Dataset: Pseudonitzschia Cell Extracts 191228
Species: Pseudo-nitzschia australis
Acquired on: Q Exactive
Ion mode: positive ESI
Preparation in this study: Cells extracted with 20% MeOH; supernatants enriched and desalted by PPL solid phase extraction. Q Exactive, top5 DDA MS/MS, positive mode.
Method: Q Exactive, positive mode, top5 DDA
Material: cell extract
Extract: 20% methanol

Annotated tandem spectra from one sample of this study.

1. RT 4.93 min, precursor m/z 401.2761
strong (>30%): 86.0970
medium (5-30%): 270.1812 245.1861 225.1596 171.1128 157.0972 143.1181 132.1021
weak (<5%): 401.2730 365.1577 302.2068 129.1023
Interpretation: C19H37N4O5+; most likely C19H36N4O5 as [M+H]+. No structure assigned. Estimated probability 0.92.
Annotated peaks: m/z 86.0970 C5H12N+; m/z 132.1021 C6H14NO2+; m/z 143.1181 C7H15N2O+; m/z 157.0972 C7H13N2O2+; m/z 171.1128 C8H15N2O2+; m/z 225.1596 C12H21N2O2+; m/z 245.1861 C12H25N2O3+; m/z 270.1812 C13H24N3O3+; m/z 401.2730 C19H37N4O5+ (precursor)

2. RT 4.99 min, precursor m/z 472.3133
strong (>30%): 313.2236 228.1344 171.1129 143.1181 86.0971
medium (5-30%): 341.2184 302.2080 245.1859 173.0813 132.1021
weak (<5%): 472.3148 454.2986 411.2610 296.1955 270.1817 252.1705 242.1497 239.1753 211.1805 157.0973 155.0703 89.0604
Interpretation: C22H42N5O6+; most likely C22H41N5O6 as [M+H]+. No structure assigned. Estimated probability 0.97.
Annotated peaks: m/z 86.0971 C5H12N+; m/z 132.1021 C6H14NO2+; m/z 143.1181 C7H15N2O+; m/z 171.1129 C8H15N2O2+; m/z 173.0813 C8H13O4+; m/z 211.1805 C12H23N2O+; m/z 228.1344 C10H18N3O3+; m/z 239.1753 C13H23N2O2+; m/z 245.1859 C12H25N2O3+; m/z 302.2080 C14H28N3O4+; m/z 313.2236 C15H29N4O3+; m/z 341.2184 C16H29N4O4+; m/z 472.3148 C22H42N5O6+ (precursor)

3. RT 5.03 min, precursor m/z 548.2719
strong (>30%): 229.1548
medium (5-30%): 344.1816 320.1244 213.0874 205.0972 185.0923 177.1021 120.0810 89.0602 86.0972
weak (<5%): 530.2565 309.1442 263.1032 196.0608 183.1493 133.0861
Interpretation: C26H38N5O8+; most likely C26H37N5O8 as [M+H]+. No structure assigned. Estimated probability 0.97.
Candidates for C26H37N5O8 [M+H]+, with the chance of each: CCC(C)C(NC(=O)C1CCCN1C(=O)C(CC(=O)O)NC(=O)C(Cc1ccccc1)NC(=O)CN)C(=O)O (in silico) (7%); CC(C)CC(NC(=O)C1CCCN1C(=O)C(CC(=O)O)NC(=O)C(Cc1ccccc1)NC(=O)CN)C(=O)O (in silico) (3%); something else (90%)
Annotated peaks: m/z 86.0972 C5H12N+; m/z 89.0602 C4H9O2+; m/z 120.0810 C8H10N+; m/z 133.0861 C6H13O3+; m/z 177.1021 C10H13N2O+; m/z 185.0923 C8H13N2O3+; m/z 205.0972 C11H13N2O2+; m/z 213.0874 C9H13N2O4+; m/z 229.1548 C11H21N2O3+; m/z 320.1244 C15H18N3O5+; m/z 344.1816 C15H26N3O6+

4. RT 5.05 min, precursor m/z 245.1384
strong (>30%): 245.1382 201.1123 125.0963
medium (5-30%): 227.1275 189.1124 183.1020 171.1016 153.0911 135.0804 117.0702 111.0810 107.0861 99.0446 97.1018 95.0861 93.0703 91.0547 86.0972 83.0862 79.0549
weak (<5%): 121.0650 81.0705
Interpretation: Best formula C12H20O5 as [M+H]+; not identified further.
Annotated peaks: m/z 79.0549 C6H7+; m/z 81.0705 C6H9+; m/z 83.0862 C6H11+; m/z 91.0547 C7H7+; m/z 93.0703 C7H9+; m/z 95.0861 C7H11+; m/z 97.1018 C7H13+; m/z 99.0446 C5H7O2+; m/z 107.0861 C8H11+; m/z 111.0810 C7H11O+; m/z 117.0702 C9H9+; m/z 121.0650 C8H9O+; m/z 125.0963 C8H13O+; m/z 135.0804 C9H11O+; m/z 153.0911 C9H13O2+ loss of C3H8O3; m/z 171.1016 C9H15O3+ loss of C3H6O2; m/z 183.1020 C10H15O3+ loss of C2H6O2; m/z 189.1124 C9H17O4+ loss of C3H4O; m/z 201.1123 C10H17O4+ loss of C2H4O; m/z 227.1275 C12H19O4+ loss of H2O; m/z 245.1382 C12H21O5+ (precursor)

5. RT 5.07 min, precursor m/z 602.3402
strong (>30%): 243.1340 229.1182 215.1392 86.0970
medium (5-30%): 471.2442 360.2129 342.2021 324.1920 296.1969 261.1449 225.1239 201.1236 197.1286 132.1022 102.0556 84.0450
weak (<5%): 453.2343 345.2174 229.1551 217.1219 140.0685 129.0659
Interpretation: C27H48N5O10+; most likely C27H47N5O10 as [M+H]+. No structure assigned. Estimated probability 0.96.
Annotated peaks: m/z 84.0450 C4H6NO+; m/z 86.0970 C5H12N+; m/z 102.0556 C4H8NO2+; m/z 129.0659 C5H9N2O2+; m/z 132.1022 C6H14NO2+; m/z 197.1286 C10H17N2O2+; m/z 201.1236 C9H17N2O3+; m/z 215.1392 C10H19N2O3+; m/z 225.1239 C11H17N2O3+; m/z 229.1182 C10H17N2O4+; m/z 243.1340 C11H19N2O4+; m/z 261.1449 C11H21N2O5+; m/z 296.1969 C15H26N3O3+; m/z 324.1920 C16H26N3O4+; m/z 342.2021 C16H28N3O5+; m/z 360.2129 C16H30N3O6+

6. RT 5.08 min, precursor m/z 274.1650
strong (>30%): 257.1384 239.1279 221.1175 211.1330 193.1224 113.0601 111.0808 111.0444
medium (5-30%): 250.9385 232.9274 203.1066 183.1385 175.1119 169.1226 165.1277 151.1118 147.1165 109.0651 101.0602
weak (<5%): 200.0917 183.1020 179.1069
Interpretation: The ion is C13H24NO5+. Estimated probability 1.00.
Annotated peaks: m/z 101.0602 C5H9O2+; m/z 109.0651 C7H9O+; m/z 111.0444 C6H7O2+; m/z 111.0808 C7H11O+; m/z 113.0601 C6H9O2+; m/z 147.1165 C11H15+; m/z 151.1118 C10H15O+; m/z 165.1277 C11H17O+; m/z 169.1226 C10H17O2+; m/z 175.1119 C12H15O+ loss of CH9NO4; m/z 179.1069 C11H15O2+ loss of C2H9NO3; m/z 183.1020 C10H15O3+ loss of C3H9NO2; m/z 183.1385 C11H19O2+ loss of C2H5NO3; m/z 193.1224 C12H17O2+ loss of CH7NO3; m/z 200.0917 C9H14NO4+ loss of C4H10O; m/z 203.1066 C13H15O2+ loss of H9NO3; m/z 211.1330 C12H19O3+ loss of CH5NO2; m/z 221.1175 C13H17O3+ loss of 2 H2O + NH3; m/z 239.1279 C13H19O4+ loss of H2O + NH3; m/z 257.1384 C13H21O5+ loss of NH3

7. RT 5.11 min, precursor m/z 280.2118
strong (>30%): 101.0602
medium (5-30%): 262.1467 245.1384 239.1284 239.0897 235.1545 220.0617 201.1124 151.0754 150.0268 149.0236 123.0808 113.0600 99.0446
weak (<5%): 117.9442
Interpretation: C13H30NO5+; most likely C13H26O5 as [M+NH4]+. No structure assigned. Estimated probability 0.92.
Annotated peaks: m/z 99.0446 C5H7O2+; m/z 101.0602 C5H9O2+; m/z 113.0600 C6H9O2+; m/z 123.0808 C8H11O+; m/z 151.0754 C9H11O2+; m/z 235.1545 C11H23O5+ loss of C2H7N

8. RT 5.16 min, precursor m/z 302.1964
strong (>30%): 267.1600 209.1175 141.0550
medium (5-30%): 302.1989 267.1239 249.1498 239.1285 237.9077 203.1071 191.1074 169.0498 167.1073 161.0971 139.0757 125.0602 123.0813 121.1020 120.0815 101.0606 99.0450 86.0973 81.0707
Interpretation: The ion is C15H28NO5+. Estimated probability 1.00.
Annotated peaks: m/z 81.0707 C6H9+; m/z 99.0450 C5H7O2+; m/z 101.0606 C5H9O2+; m/z 121.1020 C9H13+; m/z 123.0813 C8H11O+; m/z 125.0602 C7H9O2+; m/z 139.0757 C8H11O2+; m/z 141.0550 C7H9O3+; m/z 161.0971 C11H13O+; m/z 167.1073 C10H15O2+; m/z 191.1074 C12H15O2+; m/z 203.1071 C13H15O2+ loss of C2H13NO3; m/z 209.1175 C12H17O3+ loss of C3H11NO2; m/z 239.1285 C13H19O4+ loss of C2H9NO; m/z 249.1498 C15H21O3+ loss of 2 H2O + NH3; m/z 267.1600 C15H23O4+ loss of H2O + NH3; m/z 302.1989 C15H28NO5+ (precursor)

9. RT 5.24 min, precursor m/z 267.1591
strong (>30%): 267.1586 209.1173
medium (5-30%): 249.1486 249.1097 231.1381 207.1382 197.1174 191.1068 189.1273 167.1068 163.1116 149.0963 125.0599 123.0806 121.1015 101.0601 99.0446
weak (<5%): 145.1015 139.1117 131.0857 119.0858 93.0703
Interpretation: The ion is C15H23O4+. Estimated probability 1.00.
Annotated peaks: m/z 93.0703 C7H9+; m/z 99.0446 C5H7O2+; m/z 101.0601 C5H9O2+; m/z 119.0858 C9H11+; m/z 121.1015 C9H13+; m/z 123.0806 C8H11O+; m/z 125.0599 C7H9O2+; m/z 131.0857 C10H11+; m/z 139.1117 C9H15O+; m/z 145.1015 C11H13+; m/z 149.0963 C10H13O+; m/z 163.1116 C11H15O+; m/z 167.1068 C10H15O2+; m/z 189.1273 C13H17O+ loss of C2H6O3; m/z 191.1068 C12H15O2+ loss of C3H8O2; m/z 197.1174 C11H17O3+ loss of C4H6O; m/z 207.1382 C13H19O2+ loss of C2H4O2; m/z 209.1173 C12H17O3+ loss of C3H6O; m/z 231.1381 C15H19O2+ loss of 2 H2O; m/z 249.1486 C15H21O3+ loss of H2O; m/z 267.1586 C15H23O4+ (precursor)

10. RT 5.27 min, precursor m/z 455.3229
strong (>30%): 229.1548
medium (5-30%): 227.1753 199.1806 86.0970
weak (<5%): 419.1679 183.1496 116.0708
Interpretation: The ion is C23H43N4O5+. Likely class: Polypeptides. Estimated probability 1.00.
Annotated peaks: m/z 86.0970 C5H12N+; m/z 199.1806 C11H23N2O+; m/z 227.1753 C12H23N2O2+; m/z 229.1548 C11H21N2O3+

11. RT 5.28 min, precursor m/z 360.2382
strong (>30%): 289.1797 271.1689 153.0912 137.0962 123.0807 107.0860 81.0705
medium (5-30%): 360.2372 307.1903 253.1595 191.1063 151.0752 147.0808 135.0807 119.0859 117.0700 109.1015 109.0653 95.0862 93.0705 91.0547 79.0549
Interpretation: C18H34NO6+; most likely C18H30O6 as [M+NH4]+. No structure assigned. Estimated probability 0.92.
Annotated peaks: m/z 79.0549 C6H7+; m/z 81.0705 C6H9+; m/z 91.0547 C7H7+; m/z 93.0705 C7H9+; m/z 95.0862 C7H11+; m/z 107.0860 C8H11+; m/z 109.0653 C7H9O+; m/z 109.1015 C8H13+; m/z 117.0700 C9H9+; m/z 119.0859 C9H11+; m/z 123.0807 C8H11O+; m/z 135.0807 C9H11O+; m/z 137.0962 C9H13O+; m/z 147.0808 C10H11O+; m/z 151.0752 C9H11O2+; m/z 153.0912 C9H13O2+; m/z 191.1063 C12H15O2+; m/z 271.1689 C18H23O2+ loss of H11NO4; m/z 289.1797 C18H25O3+ loss of H9NO3; m/z 307.1903 C18H27O4+ loss of 2 H2O + NH3; m/z 360.2372 C18H34NO6+ (precursor)

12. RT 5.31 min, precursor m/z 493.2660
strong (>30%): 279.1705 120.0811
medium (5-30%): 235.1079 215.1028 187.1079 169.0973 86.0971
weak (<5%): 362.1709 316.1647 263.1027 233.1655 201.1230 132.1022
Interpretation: C24H37N4O7+; most likely C24H36N4O7 as [M+H]+. No structure assigned. Likely class: Polypeptides. Estimated probability 0.92.
Annotated peaks: m/z 86.0971 C5H12N+; m/z 120.0811 C8H10N+; m/z 169.0973 C8H13N2O2+; m/z 187.1079 C8H15N2O3+; m/z 215.1028 C9H15N2O4+; m/z 235.1079 C12H15N2O3+; m/z 263.1027 C13H15N2O4+; m/z 279.1705 C15H23N2O3+; m/z 362.1709 C18H24N3O5+

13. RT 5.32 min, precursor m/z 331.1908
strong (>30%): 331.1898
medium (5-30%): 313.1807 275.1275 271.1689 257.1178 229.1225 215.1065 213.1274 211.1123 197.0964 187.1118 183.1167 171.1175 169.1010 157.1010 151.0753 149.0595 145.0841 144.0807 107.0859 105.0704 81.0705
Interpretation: The ion is C20H27O4+. Estimated probability 0.99.
Annotated peaks: m/z 81.0705 C6H9+; m/z 105.0704 C8H9+; m/z 107.0859 C8H11+; m/z 149.0595 C9H9O2+; m/z 151.0753 C9H11O2+; m/z 157.1010 C12H13+; m/z 169.1010 C13H13+; m/z 171.1175 C13H15+; m/z 183.1167 C14H15+; m/z 187.1118 C13H15O+; m/z 197.0964 C14H13O+; m/z 211.1123 C15H15O+; m/z 213.1274 C15H17O+; m/z 215.1065 C14H15O2+; m/z 229.1225 C15H17O2+; m/z 257.1178 C16H17O3+ loss of C4H10O; m/z 271.1689 C18H23O2+ loss of C2H4O2; m/z 275.1275 C16H19O4+ loss of C4H8; m/z 313.1807 C20H25O3+ loss of H2O; m/z 331.1898 C20H27O4+ (precursor)

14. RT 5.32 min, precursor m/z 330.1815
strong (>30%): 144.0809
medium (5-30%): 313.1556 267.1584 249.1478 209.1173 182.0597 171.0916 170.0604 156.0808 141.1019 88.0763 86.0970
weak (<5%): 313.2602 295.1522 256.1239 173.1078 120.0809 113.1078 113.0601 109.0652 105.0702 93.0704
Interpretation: C18H24N3O3+; most likely C18H23N3O3 as [M+H]+. No structure assigned. Likely class: Carboxylic acids and derivatives. Estimated probability 0.95.
Candidates for C18H23N3O3 [M+H]+, with the chance of each: CC(C)CC(NC(=O)C1Cc2c([nH]c3ccccc23)CN1)C(=O)O (in silico) (10%); CCC(C)C(NC(=O)C1Cc2c([nH]c3ccccc23)CN1)C(=O)O (in silico) (3%); something else (87%)
Annotated peaks: m/z 86.0970 C5H12N+; m/z 88.0763 C4H10NO+; m/z 120.0809 C8H10N+; m/z 141.1019 C7H13N2O+; m/z 144.0809 C10H10N+; m/z 156.0808 C11H10N+; m/z 170.0604 C11H8NO+; m/z 171.0916 C11H11N2+; m/z 173.1078 C11H13N2+; m/z 182.0597 C12H8NO+; m/z 209.1173 C12H17O3+; m/z 267.1584 C13H21N3O3+•; m/z 313.1556 C18H21N2O3+ loss of NH3

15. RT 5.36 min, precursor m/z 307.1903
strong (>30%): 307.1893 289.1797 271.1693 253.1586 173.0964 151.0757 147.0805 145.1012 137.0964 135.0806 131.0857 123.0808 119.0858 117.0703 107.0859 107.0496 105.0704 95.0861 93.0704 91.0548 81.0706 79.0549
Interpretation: The ion is C18H27O4+. Estimated probability 1.00.
Candidates for C18H26O4 [M+H]+, with the chance of each: CCC1C(=O)C=CC1C=CC(O)CC=CCCCCC(=O)O (19%); CCC1C=CC(=O)C1C=CC(O)CC=CCCCCC(=O)O (17%); 8-[2-oxo-5-(3-oxopent-1-enyl)cyclopentyl]oct-6-enoic acid, CCC(=O)C=CC1CCC(=O)C1CC=CCCCCC(=O)O (5%); something else (59%)
Annotated peaks: m/z 79.0549 C6H7+; m/z 81.0706 C6H9+; m/z 91.0548 C7H7+; m/z 93.0704 C7H9+; m/z 95.0861 C7H11+; m/z 105.0704 C8H9+; m/z 107.0496 C7H7O+; m/z 107.0859 C8H11+; m/z 117.0703 C9H9+; m/z 119.0858 C9H11+; m/z 123.0808 C8H11O+; m/z 131.0857 C10H11+; m/z 135.0806 C9H11O+; m/z 137.0964 C9H13O+; m/z 145.1012 C11H13+; m/z 147.0805 C10H11O+; m/z 151.0757 C9H11O2+; m/z 173.0964 C12H13O+; m/z 253.1586 C18H21O+ loss of 3 H2O; m/z 271.1693 C18H23O2+ loss of 2 H2O; m/z 289.1797 C18H25O3+ loss of H2O; m/z 307.1893 C18H27O4+ (precursor)

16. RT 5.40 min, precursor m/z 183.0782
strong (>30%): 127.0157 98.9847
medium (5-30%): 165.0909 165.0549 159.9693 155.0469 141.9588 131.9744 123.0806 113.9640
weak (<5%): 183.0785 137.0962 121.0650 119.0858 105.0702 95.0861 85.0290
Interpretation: C6H15O4P, seen as [M+H]+; assigned to Triethyl phosphate, CCOP(=O)(OCC)OCC. Likely class: Organic phosphoric acids and derivatives. Estimated probability 0.95.
Candidates for C6H15O4P [M+H]+, with the chance of each: Triethyl phosphate, CCOP(=O)(OCC)OCC (95%); something else (5%)
Annotated peaks: m/z 98.9847 H4O4P+ loss of C6H12; m/z 127.0157 C2H8O4P+ loss of C4H8; m/z 155.0469 C4H12O4P+ loss of C2H4; m/z 183.0785 C6H16O4P+ (precursor)

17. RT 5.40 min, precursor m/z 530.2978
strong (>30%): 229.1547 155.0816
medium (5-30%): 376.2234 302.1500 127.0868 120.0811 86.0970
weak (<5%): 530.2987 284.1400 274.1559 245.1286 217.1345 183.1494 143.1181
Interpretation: C27H40N5O6+; most likely C27H39N5O6 as [M+H]+. No structure assigned. Likely class: Polypeptides. Estimated probability 0.97.
Candidates for C27H39N5O6 [M+H]+, with the chance of each: CCC(C)C(NC(=O)C1CCCN1C(=O)C(Cc1ccccc1)NC(=O)C1CCCN1C(=O)CN)C(=O)O (49%); CC(C)CC(NC(=O)C1CCCN1C(=O)C(Cc1ccccc1)NC(=O)C1CCCN1C(=O)CN)C(=O)O (21%); something else (30%)
Annotated peaks: m/z 86.0970 C5H12N+; m/z 120.0811 C8H10N+; m/z 127.0868 C6H11N2O+; m/z 155.0816 C7H11N2O2+; m/z 229.1547 C11H21N2O3+; m/z 284.1400 C16H18N3O2+; m/z 302.1500 C16H20N3O3+; m/z 376.2234 C20H30N3O4+; m/z 530.2987 C27H40N5O6+ (precursor)

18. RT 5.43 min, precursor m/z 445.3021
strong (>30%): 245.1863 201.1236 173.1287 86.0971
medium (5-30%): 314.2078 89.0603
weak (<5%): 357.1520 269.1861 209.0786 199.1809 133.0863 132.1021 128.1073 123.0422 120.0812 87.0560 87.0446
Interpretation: C21H41N4O6+; most likely C21H40N4O6 as [M+H]+. No structure assigned. Estimated probability 0.98.
Annotated peaks: m/z 86.0971 C5H12N+; m/z 87.0560 C3H7N2O+; m/z 173.1287 C8H17N2O2+; m/z 199.1809 C11H23N2O+; m/z 201.1236 C9H17N2O3+; m/z 245.1863 C12H25N2O3+; m/z 269.1861 C14H25N2O3+; m/z 314.2078 C15H28N3O4+

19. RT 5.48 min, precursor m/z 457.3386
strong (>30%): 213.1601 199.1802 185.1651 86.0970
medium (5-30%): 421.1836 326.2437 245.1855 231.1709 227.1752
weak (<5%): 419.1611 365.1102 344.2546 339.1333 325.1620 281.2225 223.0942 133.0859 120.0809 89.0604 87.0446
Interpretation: C23H45N4O5+; most likely C23H44N4O5 as [M+H]+. No structure assigned. Estimated probability 0.96.
Annotated peaks: m/z 86.0970 C5H12N+; m/z 185.1651 C10H21N2O+; m/z 199.1802 C11H23N2O+; m/z 213.1601 C11H21N2O2+; m/z 227.1752 C12H23N2O2+; m/z 231.1709 C11H23N2O3+; m/z 245.1855 C12H25N2O3+; m/z 326.2437 C17H32N3O3+

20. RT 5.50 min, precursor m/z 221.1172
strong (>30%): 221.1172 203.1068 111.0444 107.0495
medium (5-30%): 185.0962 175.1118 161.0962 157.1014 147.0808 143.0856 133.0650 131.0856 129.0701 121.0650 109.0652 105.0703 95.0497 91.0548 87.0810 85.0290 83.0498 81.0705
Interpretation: The ion is C13H17O3+. Estimated probability 0.99.
Annotated peaks: m/z 81.0705 C6H9+; m/z 83.0498 C5H7O+; m/z 85.0290 C4H5O2+; m/z 87.0810 C5H11O+; m/z 91.0548 C7H7+; m/z 95.0497 C6H7O+; m/z 105.0703 C8H9+; m/z 107.0495 C7H7O+; m/z 109.0652 C7H9O+; m/z 111.0444 C6H7O2+; m/z 121.0650 C8H9O+; m/z 129.0701 C10H9+ loss of C3H8O3; m/z 131.0856 C10H11+ loss of C3H6O3; m/z 133.0650 C9H9O+ loss of C4H8O2; m/z 143.0856 C11H11+ loss of C2H6O3; m/z 147.0808 C10H11O+ loss of C3H6O2; m/z 157.1014 C12H13+ loss of CH2O2 + H2O; m/z 161.0962 C11H13O+ loss of C2H4O2; m/z 175.1118 C12H15O+ loss of CH2O2; m/z 185.0962 C13H13O+ loss of 2 H2O; m/z 203.1068 C13H15O2+ loss of H2O; m/z 221.1172 C13H17O3+ (precursor)

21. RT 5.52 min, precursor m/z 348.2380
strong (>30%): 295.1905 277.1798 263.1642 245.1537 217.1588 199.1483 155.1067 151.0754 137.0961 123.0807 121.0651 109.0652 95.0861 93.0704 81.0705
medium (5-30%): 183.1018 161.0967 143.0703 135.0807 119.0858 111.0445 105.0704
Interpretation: The ion is C17H34NO6+. Estimated probability 1.00.
Annotated peaks: m/z 81.0705 C6H9+; m/z 93.0704 C7H9+; m/z 95.0861 C7H11+; m/z 105.0704 C8H9+; m/z 109.0652 C7H9O+; m/z 111.0445 C6H7O2+; m/z 119.0858 C9H11+; m/z 121.0651 C8H9O+; m/z 123.0807 C8H11O+; m/z 135.0807 C9H11O+; m/z 137.0961 C9H13O+; m/z 143.0703 C7H11O3+; m/z 151.0754 C9H11O2+; m/z 155.1067 C9H15O2+; m/z 161.0967 C11H13O+; m/z 183.1018 C10H15O3+; m/z 199.1483 C15H19+; m/z 217.1588 C15H21O+; m/z 245.1537 C16H21O2+; m/z 263.1642 C16H23O3+ loss of CH11NO3; m/z 277.1798 C17H25O3+ loss of H9NO3; m/z 295.1905 C17H27O4+ loss of 2 H2O + NH3

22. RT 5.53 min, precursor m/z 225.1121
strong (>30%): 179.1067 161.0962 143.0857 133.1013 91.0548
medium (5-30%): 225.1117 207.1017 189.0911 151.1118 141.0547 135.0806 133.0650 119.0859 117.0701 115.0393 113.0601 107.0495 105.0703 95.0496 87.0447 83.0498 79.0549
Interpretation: C12H17O4+; most likely C12H16O4 as [M+H]+. No structure assigned. Estimated probability 0.92.
Annotated peaks: m/z 79.0549 C6H7+; m/z 83.0498 C5H7O+; m/z 87.0447 C4H7O2+; m/z 91.0548 C7H7+; m/z 95.0496 C6H7O+; m/z 105.0703 C8H9+; m/z 107.0495 C7H7O+; m/z 113.0601 C6H9O2+; m/z 115.0393 C5H7O3+; m/z 117.0701 C9H9+; m/z 119.0859 C9H11+; m/z 133.0650 C9H9O+ loss of C3H8O3; m/z 133.1013 C10H13+ loss of C2H4O4; m/z 135.0806 C9H11O+ loss of C3H6O3; m/z 141.0547 C7H9O3+ loss of C5H8O; m/z 143.0857 C11H11+ loss of CH6O4; m/z 151.1118 C10H15O+ loss of C2H2O3; m/z 161.0962 C11H13O+ loss of CH2O2 + H2O; m/z 179.1067 C11H15O2+ loss of CH2O2; m/z 189.0911 C12H13O2+ loss of 2 H2O; m/z 207.1017 C12H15O3+ loss of H2O; m/z 225.1117 C12H17O4+ (precursor)

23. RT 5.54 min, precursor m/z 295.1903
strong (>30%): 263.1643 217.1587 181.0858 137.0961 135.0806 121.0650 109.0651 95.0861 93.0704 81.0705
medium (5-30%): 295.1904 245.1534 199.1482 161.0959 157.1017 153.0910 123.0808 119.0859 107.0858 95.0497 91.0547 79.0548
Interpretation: The ion is C17H27O4+. Estimated probability 1.00. Possibly an in-source product of 21.
Annotated peaks: m/z 79.0548 C6H7+; m/z 81.0705 C6H9+; m/z 91.0547 C7H7+; m/z 93.0704 C7H9+; m/z 95.0497 C6H7O+; m/z 95.0861 C7H11+; m/z 107.0858 C8H11+; m/z 109.0651 C7H9O+; m/z 119.0859 C9H11+; m/z 121.0650 C8H9O+; m/z 123.0808 C8H11O+; m/z 135.0806 C9H11O+; m/z 137.0961 C9H13O+; m/z 153.0910 C9H13O2+; m/z 157.1017 C12H13+; m/z 161.0959 C11H13O+; m/z 181.0858 C10H13O3+; m/z 199.1482 C15H19+ loss of C2H8O4; m/z 217.1587 C15H21O+ loss of C2H6O3; m/z 245.1534 C16H21O2+ loss of CH6O2; m/z 263.1643 C16H23O3+ loss of CH4O; m/z 295.1904 C17H27O4+ (precursor)

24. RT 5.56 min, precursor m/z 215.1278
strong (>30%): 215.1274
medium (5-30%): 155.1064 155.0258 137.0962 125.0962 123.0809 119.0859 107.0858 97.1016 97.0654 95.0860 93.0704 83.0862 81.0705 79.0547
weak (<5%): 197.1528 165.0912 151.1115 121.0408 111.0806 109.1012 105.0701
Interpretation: The ion is C11H19O4+. Estimated probability 1.00.
Annotated peaks: m/z 79.0547 C6H7+; m/z 81.0705 C6H9+; m/z 83.0862 C6H11+; m/z 93.0704 C7H9+; m/z 95.0860 C7H11+; m/z 97.0654 C6H9O+; m/z 97.1016 C7H13+; m/z 105.0701 C8H9+; m/z 107.0858 C8H11+; m/z 109.1012 C8H13+; m/z 111.0806 C7H11O+; m/z 119.0859 C9H11+ loss of C2H8O4; m/z 123.0809 C8H11O+ loss of C3H8O3; m/z 125.0962 C8H13O+ loss of C3H6O3; m/z 137.0962 C9H13O+ loss of C2H6O3; m/z 151.1115 C10H15O+ loss of CH2O2 + H2O; m/z 155.1064 C9H15O2+ loss of C2H4O2; m/z 165.0912 C10H13O2+ loss of CH6O2; m/z 215.1274 C11H19O4+ (precursor)

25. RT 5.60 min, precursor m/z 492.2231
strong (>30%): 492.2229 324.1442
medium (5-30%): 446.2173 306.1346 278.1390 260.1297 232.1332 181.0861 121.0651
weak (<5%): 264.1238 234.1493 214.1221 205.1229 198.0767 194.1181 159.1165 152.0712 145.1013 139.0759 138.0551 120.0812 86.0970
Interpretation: The ion is C25H34NO9+. Estimated probability 0.99.
Annotated peaks: m/z 86.0970 C5H12N+; m/z 121.0651 C8H9O+; m/z 181.0861 C10H13O3+; m/z 194.1181 C11H16NO2+; m/z 232.1332 C14H18NO2+; m/z 278.1390 C15H20NO4+; m/z 306.1346 C16H20NO5+; m/z 324.1442 C16H22NO6+; m/z 446.2173 C24H32NO7+ loss of CH2O2; m/z 492.2229 C25H34NO9+ (precursor)
